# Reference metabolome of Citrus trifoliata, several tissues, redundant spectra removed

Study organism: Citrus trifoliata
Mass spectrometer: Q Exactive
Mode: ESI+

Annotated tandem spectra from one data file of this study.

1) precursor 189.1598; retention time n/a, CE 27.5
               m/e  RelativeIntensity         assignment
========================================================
           84.0814                100          C5H10N+
          130.0864                 41        C6H12NO2+
           60.0816                 26          C3H10N+
           98.9758                 22
          116.9862                 17
          189.1600                 16 C9H21N2O2+ (precursor)
           72.0816                 12          C4H10N+
           56.9656                  8
          134.9966                  7
           86.0971                  5          C5H12N+
          144.1385                  3
          178.0493                  3
Assignment: Ion formula C9H21N2O2+; adduct and structure open. Class: Carboxylic acids and derivatives. Estimated probability 1.00.

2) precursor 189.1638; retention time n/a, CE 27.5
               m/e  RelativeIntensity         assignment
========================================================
          189.1640                100 C14H21+ (precursor)
          133.1014                 96          C10H13+
          119.0858                 73           C9H11+
          105.0703                 56            C8H9+
          147.1171                 48          C11H15+
           95.0862                 24           C7H11+
           91.0549                 22            C7H7+
           69.0707                 19            C5H9+
          107.0859                 15           C8H11+
           81.0705                 14            C6H9+
           83.0862                 14           C6H11+
          121.1016                 12           C9H13+
           55.0550                 12            C4H7+
          145.1013                 11          C11H13+
          161.1327                 11          C12H17+
           93.0707                 11            C7H9+
          131.0861                 10          C10H11+
           79.0548                  9            C6H7+
           67.0550                  5            C5H7+
          171.1169                  5
          117.0701                  5            C9H9+
           57.0706                  5            C4H9+
          159.1174                  4          C12H15+
          149.0234                  4
          109.1013                  4
          103.0544                  3
          160.1252                  3
          146.1075                  3
Assignment: Ion formula C14H21+; adduct and structure open. Estimated probability 1.00.

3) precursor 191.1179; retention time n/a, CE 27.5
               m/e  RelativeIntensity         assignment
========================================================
          160.0758                100        C10H10NO+
          191.1183                 24 C11H15N2O+ (precursor)
          132.0809                 22          C9H10N+
          130.0653                 15           C9H8N+
          132.0446                 11          C8H6NO+
          142.0653                  7          C10H8N+
          118.0655                  6           C8H8N+
          173.1080                  4
Assignment: Ion C11H15N2O+, likely [M+H]+ of C11H14N2O; structure open. Estimated probability 0.99.
Candidates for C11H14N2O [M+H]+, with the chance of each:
2-HO-NMT, CNCCC1C(=O)Nc2ccccc21: 0.18
alline, CN1CCC2(O)c3ccccc3NC12: 0.07
none of these: 0.75

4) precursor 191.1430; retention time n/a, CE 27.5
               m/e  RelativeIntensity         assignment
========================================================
          135.0806                100          C9H11O+
          191.1431                 41 C13H19O+ (precursor)
          107.0860                 29           C8H11+
           91.0549                 15            C7H7+
          173.1329                 15          C13H17+
          105.0703                 14            C8H9+
          133.1014                 13          C10H13+
          131.0857                 12          C10H11+
           79.0550                 10            C6H7+
          121.1014                 10           C9H13+
           93.0705                 10            C7H9+
          117.0701                  9            C9H9+
          103.0548                  9            C8H7+
           95.0861                  9           C7H11+
           95.0498                  8           C6H7O+
          163.0754                  7
           81.0705                  7            C6H9+
          145.1013                  7          C11H13+
          109.0651                  7           C7H9O+
           69.0344                  6           C4H5O+
          109.1015                  6           C8H13+
          119.0858                  6           C9H11+
          135.1166                  6          C10H15+
          131.0492                  5
          149.1326                  5          C11H17+
          149.0964                  5         C10H13O+
          148.0520                  5
          121.0651                  5           C8H9O+
Assignment: Ion formula C13H19O+; adduct and structure open. Estimated probability 1.00.
Candidates, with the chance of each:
4-(2,6,6-trimethylcyclohex-2-en-1-ylidene)but-3-en-2-one, CC(=O)C=C=C1C(C)=CCCC1(C)C as [M+H]+: 0.13
hydroxy-beta-ionone, CC(=O)C=CC1=C(C)CC(O)CC1(C)C as [M+H-H2O]+: 0.06
none of these: 0.81

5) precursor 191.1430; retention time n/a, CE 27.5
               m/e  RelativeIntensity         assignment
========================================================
          191.1430                100 C13H19O+ (precursor)
          135.0805                 37          C9H11O+
          107.0859                 32           C8H11+
          173.1326                 30          C13H17+
          121.1014                 25           C9H13+
          131.0856                 23          C10H11+
          133.1012                 22          C10H13+
          105.0702                 20            C8H9+
          109.1015                 19           C8H13+
           91.0548                 15            C7H7+
          147.1167                 14          C11H15+
           93.0704                 13            C7H9+
           95.0860                 12           C7H11+
          109.0651                 12           C7H9O+
           69.0342                 11           C4H5O+
          119.0858                 11           C9H11+
          149.1327                 11          C11H17+
           67.0551                  9            C5H7+
           71.0500                  9           C4H7O+
          145.1009                  9          C11H13+
           79.0549                  9            C6H7+
           69.0707                  8            C5H9+
          158.1090                  8         C12H14+•
           83.0499                  8           C5H7O+
           97.0652                  8           C6H9O+
           81.0705                  7            C6H9+
           95.0496                  7           C6H7O+
          123.0807                  7          C8H11O+
Assignment: Ion formula C13H19O+; adduct and structure open. Estimated probability 1.00.

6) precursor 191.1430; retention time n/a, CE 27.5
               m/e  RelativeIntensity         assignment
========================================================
          191.1432                100 C13H19O+ (precursor)
          133.1014                 31          C10H13+
          107.0860                 27           C8H11+
          173.1327                 26          C13H17+
          135.0805                 22          C9H11O+
          131.0857                 21          C10H11+
          105.0704                 19            C8H9+
          121.1015                 16           C9H13+
           91.0548                 16            C7H7+
          109.1017                 15           C8H13+
          145.1013                 11          C11H13+
           93.0705                 10            C7H9+
          119.0858                 10           C9H11+
          147.1168                 10          C11H15+
           81.0706                 10            C6H9+
          149.0965                  9         C10H13O+
           69.0343                  9           C4H5O+
           95.0859                  9           C7H11+
          149.1326                  9          C11H17+
          109.0651                  8           C7H9O+
           79.0550                  8            C6H7+
          121.0651                  7           C8H9O+
          158.1091                  7
           69.0707                  7            C5H9+
           83.0499                  7           C5H7O+
           67.0550                  6            C5H7+
          135.1169                  6          C10H15+
           55.0552                  5            C4H7+
Assignment: Level 3: related to the [M+H-H2O]+ ion of 1-methyl-4-(6-methylhept-5-en-2-yl)-2,3-dioxabicyclo[2.2.2]oct-5-ene, CC(C)=CCCC(C)C12C=CC(C)(CC1)OO2, with -C2H4 (-28.0313 Da). That gives C13H19O+. The formula is firmer than the structure.

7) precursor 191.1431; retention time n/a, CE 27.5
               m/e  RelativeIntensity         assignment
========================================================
          191.1431                100 C13H19O+ (precursor)
          107.0859                 70           C8H11+
          121.1015                 70           C9H13+
          173.1328                 67          C13H17+
          131.0856                 50          C10H11+
          105.0703                 49            C8H9+
          133.1013                 47          C10H13+
          147.1169                 38          C11H15+
          135.0807                 34          C9H11O+
           91.0548                 31            C7H7+
           71.0500                 27           C4H7O+
           97.0654                 27           C6H9O+
           93.0704                 25            C7H9+
          149.1325                 24          C11H17+
           95.0860                 24           C7H11+
          109.0652                 21           C7H9O+
          123.0806                 21          C8H11O+
          119.0859                 21           C9H11+
           81.0706                 20            C6H9+
          145.1012                 19          C11H13+
           67.0550                 18            C5H7+
           95.0496                 18           C6H7O+
           79.0550                 17            C6H7+
          109.1017                 17           C8H13+
           85.0655                 16           C5H9O+
          158.1092                 16
          149.0962                 14         C10H13O+
           69.0707                 11            C5H9+
Assignment: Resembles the [M+H-2H2O]+ spectrum of 5-hydroxyculmorin (CC1(C)C(O)CCC2(C)C3C(O)CC2(C)C(O)C31, m/z 219.1743); the precursor differs by -C2H4. That gives C13H19O+. The formula is firmer than the structure.

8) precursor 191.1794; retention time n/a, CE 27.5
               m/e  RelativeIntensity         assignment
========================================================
          191.1795                100 C14H23+ (precursor)
           95.0861                 91           C7H11+
          121.1014                 90           C9H13+
          135.1169                 68          C10H15+
          107.0859                 61           C8H11+
           93.0704                 56            C7H9+
          109.1016                 47           C8H13+
           69.0707                 42            C5H9+
           81.0705                 26            C6H9+
          149.1327                 22          C11H17+
           67.0550                 20            C5H7+
           83.0862                 19           C6H11+
           55.0551                 19            C4H7+
           79.0549                 18            C6H7+
           97.1018                 11           C7H13+
          123.1169                 11           C9H15+
          105.0704                 10            C8H9+
           91.0547                  8            C7H7+
          119.0858                  5           C9H11+
          147.1170                  5          C11H15+
           57.0706                  5            C4H9+
          145.1013                  4
          163.1484                  4          C12H19+
           95.0499                  4
           53.0395                  3
          177.0786                  3
          173.1325                  3
Assignment: Ion formula C14H23+; adduct and structure open. Estimated probability 1.00.

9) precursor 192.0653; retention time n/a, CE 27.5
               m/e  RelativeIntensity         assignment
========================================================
          147.0441                100          C9H7O2+
           72.0088                 96         C2H2NO2+
          192.0654                 66 C10H10NO3+ (precursor)
           91.0548                 38            C7H7+
          121.0650                 23           C8H9O+
          174.0551                 22        C10H8NO2+
          119.0494                 21           C8H7O+
          146.0602                 15          C9H8NO+
          175.0630                 14       C10H9NO2+•
          103.0547                 12            C8H7+
          152.0470                  8
          177.0786                  8
          177.0419                  8
          105.0341                  7           C7H5O+
          148.0518                  6
          147.0671                  6
          164.0429                  6
           95.0496                  6           C6H7O+
          136.0474                  5
          157.0526                  5
           90.0193                  5         C2H4NO3+
           93.0704                  5            C7H9+
          131.0493                  5           C9H7O+
          118.0657                  5           C8H8N+
           70.0661                  4
          120.0573                  4
           65.0393                  4
          108.0527                  3
Assignment: Ion C10H10NO3+, likely [M+H]+ of C10H9NO3; structure open. Estimated probability 0.91.

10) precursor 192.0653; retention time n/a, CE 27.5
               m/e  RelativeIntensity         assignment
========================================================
          177.0421                100        C9H7NO3+•
          192.0655                 73 C10H10NO3+ (precursor)
          106.0655                  6           C7H8N+
Assignment: Ion C10H10NO3+, likely [M+H]+ of C10H9NO3; structure open. Estimated probability 0.93.

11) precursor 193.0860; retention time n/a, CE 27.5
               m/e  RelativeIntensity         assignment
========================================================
          105.0703                100            C8H9+
          161.0598                 85         C10H9O2+
          133.0649                 82           C9H9O+
          105.0339                 24           C7H5O+
           81.0342                 23           C5H5O+
          115.0545                 21            C9H7+
          193.0860                 20 C11H13O3+ (precursor)
           79.0549                 18            C6H7+
          103.0547                 17            C8H7+
           91.0548                 16            C7H7+
           95.0497                 14           C6H7O+
          133.1012                 14
          133.0287                 14          C8H5O2+
          119.0859                 12           C9H11+
          118.0416                 11          C8H6O+•
          178.0261                 10
           67.0550                 10            C5H7+
           81.0705                  8            C6H9+
          107.0861                  6           C8H11+
           93.0705                  6            C7H9+
           55.0187                  6           C3H3O+
          109.1015                  6           C8H13+
          143.0604                  6
          147.1168                  6
           95.0861                  5           C7H11+
          135.1168                  5
          175.1116                  5
          175.1484                  5
Assignment: Ion formula C11H13O3+; adduct and structure open. Estimated probability 1.00.

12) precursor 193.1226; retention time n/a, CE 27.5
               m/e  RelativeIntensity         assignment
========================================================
          105.0704                100            C8H9+
          133.0650                 71           C9H9O+
          161.0599                 66
          119.0858                 50           C9H11+
           91.0548                 37            C7H7+
          133.1013                 32          C10H13+
           57.0344                 30           C3H5O+
           93.0704                 27            C7H9+
           79.0549                 25            C6H7+
          175.1120                 25         C12H15O+
          147.1170                 24          C11H15+
          193.1221                 21 C12H17O2+ (precursor)
          178.0262                 21
           95.0497                 20           C6H7O+
          121.0650                 20           C8H9O+
           81.0342                 18           C5H5O+
          133.0285                 18
          137.0962                 16          C9H13O+
           67.0551                 15            C5H7+
          115.0546                 15            C9H7+
          103.0546                 14            C8H7+
           81.0706                 14            C6H9+
           95.0861                 11           C7H11+
          109.1016                 11           C8H13+
          147.0807                 11         C10H11O+
          107.0860                 10           C8H11+
          105.0339                 10           C7H5O+
          118.0416                 10
Assignment: Ion formula C12H17O2+; adduct and structure open. Estimated probability 0.99.

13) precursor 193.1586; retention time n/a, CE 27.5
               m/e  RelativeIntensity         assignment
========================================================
          105.0703                100            C8H9+
          133.1012                 72          C10H13+
          133.0649                 66
          161.0597                 64
          135.1169                 56          C10H15+
          175.1482                 51          C13H19+
          119.0857                 50           C9H11+
          193.1587                 42 C13H21O+ (precursor)
          107.0859                 33           C8H11+
           95.0860                 32           C7H11+
           81.0342                 31           C5H5O+
           93.0704                 26            C7H9+
          133.0286                 24
           81.0705                 24            C6H9+
           91.0547                 23            C7H7+
          109.1015                 22           C8H13+
           95.0496                 22           C6H7O+
           79.0549                 21            C6H7+
           67.0550                 18            C5H7+
          115.0544                 17
          178.0260                 16
          137.0961                 15          C9H13O+
           69.0707                 14            C5H9+
          147.1168                 13          C11H15+
          121.1013                 12           C9H13+
          103.0546                 12            C8H7+
          109.0652                 11           C7H9O+
          123.0806                 10          C8H11O+
Assignment: Ion formula C13H21O+; adduct and structure open. Estimated probability 1.00.

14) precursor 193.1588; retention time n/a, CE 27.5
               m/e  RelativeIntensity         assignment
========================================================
          105.0703                100            C8H9+
          161.0598                 65
          133.0649                 64
          193.1588                 62 C13H21O+ (precursor)
          135.1169                 55          C10H15+
          109.1016                 52           C8H13+
          133.1012                 47          C10H13+
          175.1482                 45          C13H19+
           95.0860                 37           C7H11+
          119.0858                 37           C9H11+
          107.0859                 37           C8H11+
          123.0806                 32          C8H11O+
          137.0962                 28          C9H13O+
           81.0706                 27            C6H9+
          121.1015                 24           C9H13+
           93.0704                 23            C7H9+
           55.0551                 22            C4H7+
           91.0547                 21            C7H7+
           67.0551                 20            C5H7+
           69.0707                 20            C5H9+
          109.0652                 20           C7H9O+
           79.0549                 19            C6H7+
          115.0545                 17
          133.0287                 14
           83.0499                 13           C5H7O+
          147.1170                 13          C11H15+
          103.0547                 12            C8H7+
          178.0257                 12
Assignment: Ion formula C13H21O+; adduct and structure open. Estimated probability 1.00.

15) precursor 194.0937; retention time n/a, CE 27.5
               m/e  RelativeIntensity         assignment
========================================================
          194.0940                100 C11H14O3+ (precursor)
          179.0704                 46        C10H11O3+
          119.0494                 35           C8H7O+
          151.0754                 32         C9H11O2+
          131.0493                 28           C9H7O+
           91.0548                 24            C7H7+
          147.0441                 19          C9H7O2+
          133.0650                 18           C9H9O+
          105.0703                 16            C8H9+
          163.0755                 16        C10H11O2+
          103.0547                 13            C8H7+
          116.0625                  8           C9H8+•
          134.0731                  8         C9H10O+•
          161.0599                  7         C10H9O2+
          133.0286                  5          C8H5O2+
          123.0807                  5          C8H11O+
          177.0914                  5        C11H13O2+
           79.0548                  4            C6H7+
          162.0674                  4
          132.0572                  4
          165.0547                  3          C9H9O3+
          123.0443                  3          C7H7O2+
          179.0294                  3
           57.0344                  3           C3H5O+
          115.0547                  3            C9H7+
           93.0704                  2            C7H9+
          121.0649                  2           C8H9O+
          136.0520                  2
Assignment: Level 4: C11H14O3+.

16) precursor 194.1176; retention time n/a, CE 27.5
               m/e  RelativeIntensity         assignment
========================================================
          105.0339                100           C7H5O+
           72.0816                 15          C4H10N+
          176.1067                  5        C11H14NO+
          194.1176                  5 C11H16NO2+ (precursor)
           95.0497                  4
Assignment: Ion formula C11H16NO2+; adduct and structure open. Estimated probability 0.99.

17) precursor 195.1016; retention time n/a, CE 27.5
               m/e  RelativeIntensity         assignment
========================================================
          153.0547                100          C8H9O3+
          107.0496                 94           C7H7O+
          107.0859                 88           C8H11+
           93.0705                 87            C7H9+
           91.0548                 87            C7H7+
           81.0705                 84            C6H9+
           79.0549                 80            C6H7+
          195.1015                 75 C11H15O3+ (precursor)
           97.0289                 67          C5H5O2+
          177.0549                 65
          135.0805                 63          C9H11O+
          177.0909                 60        C11H13O2+
           85.0291                 57          C4H5O2+
          105.0704                 57            C8H9+
          121.1014                 53           C9H13+
           95.0860                 51           C7H11+
           67.0551                 51            C5H7+
          135.0441                 50          C8H7O2+
           85.0654                 48           C5H9O+
          145.0285                 45
          131.0856                 44          C10H11+
          151.0754                 41         C9H11O2+
          149.0961                 37         C10H13O+
          135.1169                 36
           95.0497                 35           C6H7O+
          167.0704                 34         C9H11O3+
          137.0961                 33          C9H13O+
          123.0444                 33          C7H7O2+
Assignment: Ion formula C11H15O3+; adduct and structure open. Estimated probability 1.00.

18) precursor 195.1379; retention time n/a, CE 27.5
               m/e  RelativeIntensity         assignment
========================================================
           81.0706                100            C6H9+
           93.0704                 62            C7H9+
           67.0551                 59            C5H7+
          181.0886                 48
           79.0549                 45            C6H7+
           91.0548                 38            C7H7+
          135.1170                 37          C10H15+
           95.0861                 37           C7H11+
          107.0496                 30           C7H7O+
          107.0860                 30           C8H11+
          133.1013                 24          C10H13+
           55.0551                 20            C4H7+
          195.1381                 18 C12H19O2+ (precursor)
           69.0707                 18            C5H9+
          163.0392                 18
          159.1169                 17          C12H15+
          149.1326                 17          C11H17+
           81.0342                 15           C5H5O+
          105.0703                 15            C8H9+
          177.1275                 13         C12H17O+
          121.1013                 12           C9H13+
          131.0859                 12          C10H11+
           83.0498                 12           C5H7O+
          135.0441                 11
          117.0702                 11            C9H9+
          177.0547                 11
          180.0804                 11
           97.0652                 11           C6H9O+
Assignment: Ion formula C12H19O2+; adduct and structure open. Estimated probability 1.00.

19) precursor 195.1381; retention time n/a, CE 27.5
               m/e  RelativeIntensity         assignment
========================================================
           81.0706                100            C6H9+
           79.0550                 77            C6H7+
           93.0705                 77            C7H9+
           67.0551                 75            C5H7+
           95.0861                 50           C7H11+
          135.1169                 36          C10H15+
          107.0860                 35           C8H11+
           91.0548                 35            C7H7+
          195.1380                 33 C12H19O2+ (precursor)
           83.0499                 30           C5H7O+
          149.1326                 28          C11H17+
          159.1169                 24          C12H15+
           97.0654                 21           C6H9O+
           55.0551                 21            C4H7+
          133.1015                 20          C10H13+
          177.1277                 20         C12H17O+
          131.0856                 18          C10H11+
          117.0703                 18            C9H9+
           69.0707                 18            C5H9+
           95.0497                 17           C6H7O+
          105.0704                 16            C8H9+
           81.0342                 14           C5H5O+
          107.0496                 14           C7H7O+
          121.1016                 14           C9H13+
           89.0603                 12
          177.0545                 11
          165.0700                 11
          149.9716                 11
Assignment: Ion formula C12H19O2+; adduct and structure open. Estimated probability 1.00.

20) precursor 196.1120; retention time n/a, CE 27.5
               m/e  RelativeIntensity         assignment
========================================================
          181.0886                100        C13H11N+•
          196.1122                 23 C14H14N+ (precursor)
          180.0808                 14         C13H10N+
          167.0730                  3
Assignment: Ion C14H14N+, likely [M+H]+ of C14H13N; structure open. Estimated probability 0.95.

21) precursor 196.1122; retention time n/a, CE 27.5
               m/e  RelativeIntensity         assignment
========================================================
          196.1122                100 C14H14N+ (precursor)
          181.0886                 50        C13H11N+•
          180.0809                 12         C13H10N+
Assignment: Ion C14H14N+, likely [M+H]+ of C14H13N; structure open. Estimated probability 0.93.

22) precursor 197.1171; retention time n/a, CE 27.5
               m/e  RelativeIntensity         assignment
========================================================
          137.0598                100          C8H9O2+
          125.0599                 95          C7H9O2+
          127.0391                 33          C6H7O3+
           55.0551                 21            C4H7+
           81.0705                 20            C6H9+
          179.1067                 18        C11H15O2+
          197.1171                 14 C11H17O3+ (precursor)
          161.0963                 13         C11H13O+
           99.0446                 12          C5H7O2+
          150.9689                 12
          133.1014                 11          C10H13+
          109.0652                 10           C7H9O+
          173.9847                 10
           97.0654                  8           C6H9O+
          132.9583                  8
          107.0859                  8           C8H11+
          105.0704                  8            C8H9+
           55.0186                  6           C3H3O+
           79.0548                  6            C6H7+
          143.0856                  5          C11H11+
          155.9743                  5
           70.9586                  5
           91.0548                  5            C7H7+
          137.0957                  4          C9H13O+
           69.0343                  4
           72.9380                  4
           93.0705                  4
          111.9847                  4
Assignment: Ion formula C11H17O3+; adduct and structure open. Estimated probability 1.00.
